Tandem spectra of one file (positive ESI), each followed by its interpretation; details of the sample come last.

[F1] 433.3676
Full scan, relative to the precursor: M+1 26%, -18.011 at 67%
30-100%: 55.054 [C4H7+]; 67.054 [C5H7+]; 69.070 [C5H9+]; 81.070 [C6H9+]; 83.085 [C6H11+]; 93.069 [C7H9+]; 95.085 [C7H11+]; 105.069 [C8H9+]; 107.085 [C8H11+]; 109.101 [C8H13+]; 119.085 [C9H11+]; 121.101 [C9H13+]; 415.356 [C28H47O2+ (loss of H2O)]; 433.367 [C28H49O3+ (precursor)]
ID: Ion formula C28H49O3+; adduct and structure open. Estimated probability 0.99. It comes off at 1.4 min. CE 35.

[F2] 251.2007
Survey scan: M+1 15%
30-100%: 67.054 [C5H7+]; 81.070 [C6H9+]; 93.070 [C7H9+]; 95.085 [C7H11+]
10-30%: 55.054 [C4H7+]; 69.070 [C5H9+]; 79.054 [C6H7+]; 107.085 [C8H11+]; 109.101 [C8H13+]; 121.101 [C9H13+]; 123.116 [C9H15+]; 135.116 [C10H15+]
0-10%: 59.049 [C3H7O+]; 91.054 [C7H7+]
ID: Ion formula C16H27O2+; adduct and structure open. Estimated probability 1.00. It comes off at 1.4 min. CE 35.

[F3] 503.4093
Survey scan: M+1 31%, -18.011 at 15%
30-100%: 69.070 [C5H9+]; 81.069 [C6H9+]; 93.069 [C7H9+]; 95.085 [C7H11+]; 119.085 [C9H11+]; 503.409 [C32H55O4+ (precursor)]
10-30%: 67.054 [C5H7+]; 83.085 [C6H11+]; 97.101; 105.069 [C8H9+]; 107.085 [C8H11+]; 109.101 [C8H13+]; 121.101 [C9H13+]; 133.101 [C10H13+]
ID: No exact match. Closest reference: Panaxatriol, CC1(C)CCCC(C)(C2CCC3(C)C2C(O)CC2C4(C)CCC(O)C(C)(C)C4C(O)CC23C)O1 ([M+H-H2O]+ 459.3833), shifted by +44.0262 (+C2H4O). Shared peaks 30, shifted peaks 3. That gives C32H55O4+. The formula is firmer than the structure. It comes off at 1.4 min. CE 35.

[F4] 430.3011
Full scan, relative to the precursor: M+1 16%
30-100%: 59.049 [C3H7O+]; 89.059 [C4H9O2+]; 133.085 [C6H13O3+]
10-30%: 87.044 [C4H7O2+]; 103.075 [C5H11O2+]; 147.101 [C7H15O3+]; 191.127 [C9H19O4+]
0-10%: 95.085 [C7H11+]; 101.059 [C5H9O2+]; 165.090 [C10H13O2+]; 177.112 [C8H17O4+]; 184.133 [C10H18NO2+]; 205.143 [C10H21O4+]; 413.273 [C19H41O9+ (loss of NH3)]
ID: Likely formula C19H40O9 ([M+NH4]+, ion C19H44NO9+). Estimated probability 0.96. It comes off at 1.4 min. CE 35.

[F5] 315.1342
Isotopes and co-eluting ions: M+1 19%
30-100%: 215.117 [C13H15N2O+]; 269.128 [C16H17N2O2+ (loss of CH2O2)]; 315.134 [C17H19N2O4+ (precursor)]
10-30%: 55.018 [C3H3O+]; 101.023 [C4H5O3+]; 148.075 [C9H10NO+]; 174.091 [C11H12NO+]; 213.102 [C13H13N2O+]; 227.118 [C14H15N2O+ (loss of C3H4O3)]; 241.097 [C14H13N2O2+ (loss of C3H6O2)]; 241.133 [C15H17N2O+ (loss of C2H2O3)]; 255.112 [C15H15N2O2+ (loss of C2H4O2)]; 273.123 [C15H17N2O3+ (loss of C2H2O)]
0-10%: 187.122 [C12H15N2+]
ID: Likely formula C17H18N2O4 ([M+H]+, ion C17H19N2O4+). Estimated probability 0.72. It comes off at 1.4 min. CE 35.

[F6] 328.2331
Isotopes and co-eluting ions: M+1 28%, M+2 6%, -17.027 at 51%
30-100%: 59.049 [C3H7O+]; 89.059 [C4H9O2+]; 133.085 [C6H13O3+]; 243.056
10-30%: 103.075 [C5H11O2+]; 110.060; 147.101 [C7H15O3+]; 201.046; 219.056
0-10%: 75.026; 87.044 [C4H7O2+]; 101.059 [C5H9O2+]; 117.073; 155.070 [C8H11O3+]
ID: Ion formula C14H34NO7+; adduct and structure open. Estimated probability 0.98. It comes off at 1.4 min. CE 35.

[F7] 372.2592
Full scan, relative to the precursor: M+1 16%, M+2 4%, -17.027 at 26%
30-100%: 89.059 [C4H9O2+]; 133.085 [C6H13O3+]
10-30%: 59.049 [C3H7O+]; 103.075 [C5H11O2+]; 147.101 [C7H15O3+]
0-10%: 87.044 [C4H7O2+]; 101.059; 130.086; 177.112 [C8H17O4+]; 191.127 [C9H19O4+]; 355.232 [C16H35O8+ (loss of NH3)]
ID: Likely formula C16H34O8 ([M+NH4]+, ion C16H38NO8+). Likely class: Organooxygen compounds. Estimated probability 1.00. It comes off at 1.4 min. CE 35.
Structure candidates for C16H34O8 [M+NH4]+, most likely first: COCCOCCOCCOCCOCCOCCOCCOC: 8%; CC(O)COC(C)COCCOCCOCCOCCOCCO (in silico): 6%; OCCCOCCOCCOCCOCCOCCOCCCO: 4%; other: 82%

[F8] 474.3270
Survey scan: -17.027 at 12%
30-100%: 59.049 [C3H7O+]; 89.059 [C4H9O2+]; 133.085 [C6H13O3+]
10-30%: 69.070 [C5H9+]; 87.044 [C4H7O2+]; 103.075 [C5H11O2+]; 115.075 [C6H11O2+]; 147.101 [C7H15O3+]
0-10%: 93.070 [C7H9+]; 95.085 [C7H11+]; 101.059 [C5H9O2+]; 177.112 [C8H17O4+]; 191.128 [C9H19O4+]; 457.300 [C21H45O10+ (loss of NH3)]
ID: Likely formula C21H44O10 ([M+NH4]+, ion C21H48NO10+). Estimated probability 0.96. It comes off at 1.4 min. CE 35.
Structure candidates for C21H44O10 [M+NH4]+, most likely first: CCOCCOCCOCCOCCOCCOCCOCCOCCOCCOC: 12%; other: 88%

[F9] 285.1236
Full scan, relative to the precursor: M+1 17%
30-100%: 198.091 [C13H12NO+ (loss of C3H5NO2)]; 228.089 [C13H12N2O2+•]; 243.112 [C14H15N2O2+ (loss of C2H2O)]
10-30%: 170.096 [C12H12N+]; 187.123 [C12H15N2+ (loss of C4H2O3)]; 200.094 [C12H12N2O+•]; 215.117 [C13H15N2O+ (loss of C3H2O2)]; 226.085 [C14H12NO2+ (loss of C2H5NO)]; 285.123 [C16H17N2O3+ (precursor)]
0-10%: 122.060 [C7H8NO+]; 146.060 [C9H8NO+]; 183.067; 199.086 [C12H11N2O+ (loss of C4H6O2)]; 227.081 [C13H11N2O2+ (loss of C3H6O)]
ID: Likely formula C16H16N2O3 ([M+H]+, ion C16H17N2O3+). Estimated probability 0.81. It comes off at 1.4 min. CE 35.

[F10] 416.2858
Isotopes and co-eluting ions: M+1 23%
30-100%: 89.059 [C4H9O2+]; 133.085 [C6H13O3+]
10-30%: 55.054 [C4H7+]; 59.049 [C3H7O+]; 83.085 [C6H11+]; 147.101 [C7H15O3+]; 202.107 [C9H16NO4+]
0-10%: 87.044 [C4H7O2+]; 103.075 [C5H11O2+]; 119.085 [C9H11+]; 123.116 [C9H15+]; 145.049 [C6H9O4+]; 177.112 [C8H17O4+]; 191.127 [C9H19O4+]
ID: Likely formula C18H38O9 ([M+NH4]+, ion C18H42NO9+). Estimated probability 0.95. It comes off at 1.5 min. CE 35.
Structure candidates for C18H38O9 [M+NH4]+, most likely first: CC(O)COC(C)COCCOCCOCCOCCOCCOCCO (in silico): 13%; COCCOCCOCCOCCOCCOCCOCCOCCCO: 5%; COCCOCCOCCOCCOCCOCCOCCOCCOC: 5%; CC(CO)OCC(C)OCCOCCOCCOCCOCCOCCO (in silico): 3%; other: 74%

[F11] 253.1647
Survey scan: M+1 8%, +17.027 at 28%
30-100%: 45.033 [C2H5O+]; 89.059 [C4H9O2+]
10-30%: 57.070 [C4H9+]; 59.049 [C3H7O+]; 81.070 [C6H9+]; 95.085 [C7H11+]; 146.966; 165.022
0-10%: 67.054 [C5H7+]; 71.085 [C5H11+]; 138.012; 145.966; 193.017; 206.989
ID: Likely formula C11H24O6 ([M+H]+, ion C11H25O6+). Estimated probability 0.96. It comes off at 1.5 min. CE 35.

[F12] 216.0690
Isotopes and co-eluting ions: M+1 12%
30-100%: 138.055 [C7H8NO2+ (loss of C2H6OS)]
10-30%: 107.073 [C7H9N+•]; 153.078 [C8H11NO2+•]
0-10%: 92.049; 93.057; 94.065; 130.065; 136.039; 152.070; 154.049 [C7H8NO3+ (loss of C2H6S)]; 157.076
ID: Likely formula C9H13NO3S ([M+H]+, ion C9H14NO3S+). Estimated probability 0.96. It comes off at 1.5 min. CE 35.
Structure candidates for C9H13NO3S [M+H]+, most likely first: 3,4-dimethoxy-2-(methylsulfinylmethyl)pyridine, COc1ccnc(CS(C)=O)c1OC: 54%; other: 46%

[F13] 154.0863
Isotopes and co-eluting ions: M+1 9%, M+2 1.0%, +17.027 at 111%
30-100%: 69.033 [C4H5O+ (loss of C4H7NO)]; 126.091 [C7H12NO+ (loss of CO)]
10-30%: 41.038 [C3H5+]; 58.065 [C3H8N+ (loss of C5H4O2)]; 98.096 [C6H12N+ (loss of C2O2)]
0-10%: 42.034; 55.054 [C4H7+ (loss of C4H5NO2)]; 56.049; 70.065; 98.060
ID: Ion formula C8H12NO2+; adduct and structure open. Estimated probability 1.00. It comes off at 1.5 min. CE 35.

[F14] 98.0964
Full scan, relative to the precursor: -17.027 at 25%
30-100%: 98.096 [C6H12N+ (precursor)]
10-30%: 41.038 [C3H5+ (loss of C3H7N)]; 42.034 [C2H4N+ (loss of C4H8)]; 56.049 [C3H6N+ (loss of C3H6)]; 70.065 [C4H8N+ (loss of C2H4)]
0-10%: 47.037; 55.054 [C4H7+ (loss of C2H5N)]; 56.979; 57.044; 60.055; 68.049 [C4H6N+ (loss of C2H6)]; 69.070 [C5H9+ (loss of CH3N)]; 70.028; 83.073
ID: Ion formula C6H12N+; adduct and structure open. Estimated probability 0.99. It comes off at 1.5 min. CE 35.

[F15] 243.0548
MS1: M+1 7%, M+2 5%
30-100%: 126.012 [C4H4N3S+]; 144.022 [C4H6N3OS+ (loss of C4H5NO2)]
10-30%: 99.001 [C3H3N2S+]; 116.027 [C3H6N3S+]; 125.004 [C4H3N3S+•]
0-10%: 44.979 [CHS+]; 55.029 [C2H3N2+]; 71.990 [C2H2NS+]; 83.990; 86.023; 90.000 [C2H4NOS+]; 140.999; 243.054 [C8H11N4O3S+ (precursor)]
ID: Ion formula C8H11N4O3S+; adduct and structure open. Likely class: Azoles. Estimated probability 0.99. It comes off at 1.5 min. CE 35.

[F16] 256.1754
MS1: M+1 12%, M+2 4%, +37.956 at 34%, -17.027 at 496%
30-100%: 45.033 [C2H5O+]; 89.059 [C4H9O2+]
10-30%: 133.086 [C6H13O3+]
0-10%: 151.096; 239.148 [C10H23O6+ (loss of NH3)]
ID: Likely formula C10H22O6 ([M+NH4]+, ion C10H26NO6+). Estimated probability 0.95. It comes off at 1.6 min. CE 35.
Structure candidates for C10H22O6 [M+NH4]+, most likely first: pentaethylene glycol, OCCOCCOCCOCCOCCO: 16%; other: 84%

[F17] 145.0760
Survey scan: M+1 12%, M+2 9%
30-100%: 91.054 [C7H7+ (loss of C2H2N2)]; 118.065 [C8H8N+ (loss of HCN)]; 145.076 [C9H9N2+ (precursor)]
10-30%: 62.929
0-10%: 93.057; 95.049; 103.955; 117.057 [C8H7N+•]; 121.966; 128.049 [C9H6N+ (loss of NH3)]; 129.044
ID: Likely formula C9H8N2 ([M+H]+, ion C9H9N2+). Estimated probability 0.99. It comes off at 1.6 min. CE 35.
Structure candidates for C9H8N2 [M+H]+, most likely first: 3-Aminoquinoline, Nc1cnc2ccccc2c1: 25%; 5-aminoisoquinoline, Nc1cccc2cnccc12: 6%; other: 69%

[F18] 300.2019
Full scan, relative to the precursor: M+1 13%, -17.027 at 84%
30-100%: 89.059 [C4H9O2+]; 133.085 [C6H13O3+]
0-10%: 177.112; 255.112; 283.174 [C12H27O7+ (loss of NH3)]
ID: Hexaethylene glycol, OCCOCCOCCOCCOCCOCCO or a close isomer (C12H26O7, [M+NH4]+). Likely class: Organooxygen compounds. Estimated probability 0.93. It comes off at 1.6 min. CE 35.
Structure candidates for C12H26O7 [M+NH4]+, most likely first: Hexaethylene glycol, OCCOCCOCCOCCOCCOCCO: 47%; other: 53%

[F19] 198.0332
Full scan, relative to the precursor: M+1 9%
30-100%: 45.033 [C2H5O+]; 126.012 [C4H4N3S+ (loss of C3H4O2)]; 145.006 [C4H5N2O2S+ (loss of C3H3N)]; 170.038 [C6H8N3OS+ (loss of CO)]
10-30%: 55.054 [C4H7+]; 69.070; 71.990 [C2H2NS+]; 83.085; 91.054; 99.001 [C3H3N2S+ (loss of C4H5NO2)]; 198.033 [C7H8N3O2S+ (precursor)]
0-10%: 44.979 [CHS+]; 68.049 [C4H6N+]; 126.996 [C4H3N2OS+ (loss of C3H5NO)]
ID: Ion formula C7H8N3O2S+; adduct and structure open. Estimated probability 0.92. It comes off at 1.7 min. CE 35.

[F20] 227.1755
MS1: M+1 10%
30-100%: 100.112 [C6H14N+]
10-30%: 55.054 [C4H7+]
0-10%: 42.034 [C2H4N+]; 70.028 [C3H4NO+]; 83.085 [C6H11+]; 126.012; 152.027; 209.164; 227.175 [C12H23N2O2+ (precursor)]
ID: Ion formula C12H23N2O2+; adduct and structure open. Estimated probability 0.91. It comes off at 1.7 min. CE 35.

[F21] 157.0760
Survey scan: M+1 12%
30-100%: 130.065 [C9H8N+ (loss of HCN)]; 157.076 [C10H9N2+ (precursor)]
0-10%: 43.018; 45.045; 70.065; 82.052; 87.100; 89.038; 103.054 [C8H7+ (loss of C2H2N2)]
ID: Ion formula C10H9N2+; adduct and structure open. May be an in-source fragment. Estimated probability 1.00. It comes off at 1.8 min. CE 35.

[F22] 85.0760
30-100%: 42.034 [C2H4N+ (loss of C2H5N)]; 43.018; 43.037; 44.049 [C2H6N+ (loss of C2H3N)]; 68.045; 85.076 [C4H9N2+ (precursor)]
ID: Ion formula C4H9N2+; adduct and structure open. Estimated probability 0.97. It comes off at 1.9 min. CE 35.

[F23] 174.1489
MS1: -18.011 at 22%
30-100%: 41.038 [C3H5+]; 59.049 [C3H7O+]; 98.096 [C6H12N+ (loss of C3H8O2)]; 174.148 [C9H20NO2+ (precursor)]
10-30%: 42.034 [C2H4N+]; 55.054 [C4H7+]; 56.049 [C3H6N+]; 58.065 [C3H8N+]; 70.065 [C4H8N+]; 81.069 [C6H9+ (loss of C3H11NO2)]; 116.107 [C6H14NO+ (loss of C3H6O)]; 130.065; 145.076; 146.060
ID: Ion formula C9H20NO2+; adduct and structure open. Estimated probability 1.00. It comes off at 1.9 min. CE 35.

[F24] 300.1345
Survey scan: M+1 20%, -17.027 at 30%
30-100%: 255.112 [C15H15N2O2+ (loss of CH3NO)]
10-30%: 89.059; 210.091 [C14H12NO+ (loss of C2H6N2O2)]; 212.094 [C13H12N2O+•]; 227.117 [C14H15N2O+ (loss of C2H3NO2)]; 240.089 [C14H12N2O2+•]; 283.107 [C16H15N2O3+ (loss of NH3)]
0-10%: 92.049 [C6H6N+]; 120.044 [C7H6NO+]; 136.075 [C8H10NO+]; 148.039 [C8H6NO2+]; 182.096 [C13H12N+]; 199.123 [C13H15N2+]; 238.086 [C15H12NO2+ (loss of CH6N2O)]
ID: Ion formula C16H18N3O3+; adduct and structure open. Estimated probability 0.99. It comes off at 2.0 min. CE 35.

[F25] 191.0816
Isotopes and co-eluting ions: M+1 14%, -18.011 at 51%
30-100%: 91.054 [C7H7+]; 95.049 [C6H7O+ (loss of C4H4N2O)]; 118.065 [C8H8N+ (loss of C2H3NO2)]; 128.049 [C9H6N+ (loss of CH5NO2)]; 129.057 [C9H7N+•]; 130.065 [C9H8N+ (loss of CH3NO2)]; 145.076 [C9H9N2+ (loss of CH2O2)]; 146.060 [C9H8NO+ (loss of CH3NO)]; 174.078 [C10H10N2O+•]
10-30%: 108.904; 120.044 [C7H6NO+ (loss of C3H5NO)]; 135.044 [C8H7O2+ (loss of C2H4N2)]; 148.112; 173.071 [C10H9N2O+ (loss of H2O)]
ID: Likely formula C10H10N2O2 ([M+H]+, ion C10H11N2O2+). Estimated probability 0.87. It comes off at 2.0 min. CE 35.

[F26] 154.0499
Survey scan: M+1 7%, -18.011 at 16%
30-100%: 92.049 [C6H6N+ (loss of CH2O3)]; 93.052; 154.049 [C7H8NO3+ (precursor)]
10-30%: 42.034 [C2H4N+]; 53.038 [C4H5+]; 80.049 [C5H6N+ (loss of C2H2O3)]; 108.044 [C6H6NO+ (loss of CH2O2)]; 109.047
0-10%: 54.042; 58.065; 67.018 [C4H3O+ (loss of C3H5NO2)]; 81.052; 84.044 [C4H6NO+ (loss of C3H2O2)]; 95.012 [C5H3O2+ (loss of C2H5NO)]
ID: Likely formula C7H7NO3 ([M+H]+, ion C7H8NO3+). Estimated probability 0.99. It comes off at 2.0 min. CE 35.
Structure candidates for C7H7NO3 [M+H]+, most likely first: 1-methyl-4-oxopyridine-3-carboxylic acid, Cn1ccc(=O)c(C(=O)O)c1: 24%; 4-Hydroxy-6-methylnicotinic acid, Cc1cc(=O)c(C(=O)O)c[nH]1: 6%; other: 70%

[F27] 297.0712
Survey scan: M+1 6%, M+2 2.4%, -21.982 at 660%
30-100%: 129.052 [C4H10NaO3+]; 146.981 [C2H5NaO4P+]; 191.008 [C4H9NaO5P+]; 297.070 [C8H19NaO8P+ (precursor)]
10-30%: 209.018 [C4H11NaO6P+ (loss of C4H8O2)]; 235.034 [C6H13NaO6P+ (loss of C2H6O2)]; 253.044 [C6H15NaO7P+ (loss of C2H4O)]
0-10%: 81.070 [C6H9+]; 88.021; 95.085 [C7H11+]; 116.053; 164.992 [C2H7NaO5P+]; 218.956; 223.840
ID: Likely formula C8H19O8P ([M+Na]+, ion C8H19NaO8P+). Estimated probability 0.98. It comes off at 2.2 min. CE 35.
Structure candidates for C8H19O8P [M+Na]+, most likely first: O=P(O)(OCCOCCO)OCCOCCO (in silico): 19%; other: 81%

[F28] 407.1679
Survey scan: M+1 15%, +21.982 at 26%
30-100%: 89.059 [C4H9O2+]; 133.085 [C6H13O3+]
10-30%: 98.984 [H4O4P+]; 124.999 [C2H6O4P+]
0-10%: 59.060; 143.010 [C2H8O5P+]; 169.025 [C4H10O5P+]; 177.112 [C8H17O4+]; 187.036 [C4H12O6P+]; 213.052; 231.063 [C6H16O7P+]; 275.089 [C8H20O8P+]; 319.114
ID: Likely formula C14H31O11P ([M+H]+, ion C14H32O11P+). Estimated probability 0.96. It comes off at 2.2 min. CE 35.
Structure candidates for C14H31O11P [M+H]+, most likely first: O=P(O)(O)OCCOCCOCCOCCOCCOCCOCCO (in silico): 20%; other: 80%

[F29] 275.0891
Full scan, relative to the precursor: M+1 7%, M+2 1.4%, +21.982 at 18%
30-100%: 98.984 [H4O4P+]
10-30%: 143.010 [C2H8O5P+]
0-10%: 89.059; 124.999; 187.036 [C4H12O6P+ (loss of C4H8O2)]
ID: Likely formula C8H19O8P ([M+H]+, ion C8H20O8P+). Likely class: Organic phosphoric acids and derivatives. Estimated probability 0.98. It comes off at 2.2 min. CE 35.
Structure candidates for C8H19O8P [M+H]+, most likely first: O=P(O)(OCCOCCO)OCCOCCO (in silico): 8%; O=P(OCCO)(OCCO)OCCOCCO (in silico): 8%; other: 84%

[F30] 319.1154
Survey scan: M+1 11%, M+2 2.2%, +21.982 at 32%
30-100%: 89.059 [C4H9O2+]; 98.984 [H4O4P+]; 133.086 [C6H13O3+]
10-30%: 124.999 [C2H6O4P+]; 143.010 [C2H8O5P+]; 187.036 [C4H12O6P+]
0-10%: 169.025; 231.062 [C6H16O7P+ (loss of C4H8O2)]
ID: Likely formula C10H23O9P ([M+H]+, ion C10H24O9P+). Estimated probability 0.91. It comes off at 2.2 min. CE 35.
Structure candidates for C10H23O9P [M+H]+, most likely first: O=P(OCCO)(OCCO)OCCOCCOCCO (in silico): 11%; O=P(O)(OCCOCCO)OCCOCCOCCO (in silico): 5%; O=P(OCCO)(OCCOCCO)OCCOCCO (in silico): 3%; O=P(O)(O)OCCOCCOCCOCCOCCO (in silico): 3%; other: 78%

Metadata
Organism: Homo sapiens
Mass spectrometer: Thermo Orbitrap Fusion Lumos Tribrid
Sample: time: day 28 after CAR T infusion; material: bone marrow serum; treatment: CD19 CAR T cell therapy; method: HILIC positive; clinical group: leukemia, short-term responder to CD19 CAR T therapy; outcome: Short term responders
Data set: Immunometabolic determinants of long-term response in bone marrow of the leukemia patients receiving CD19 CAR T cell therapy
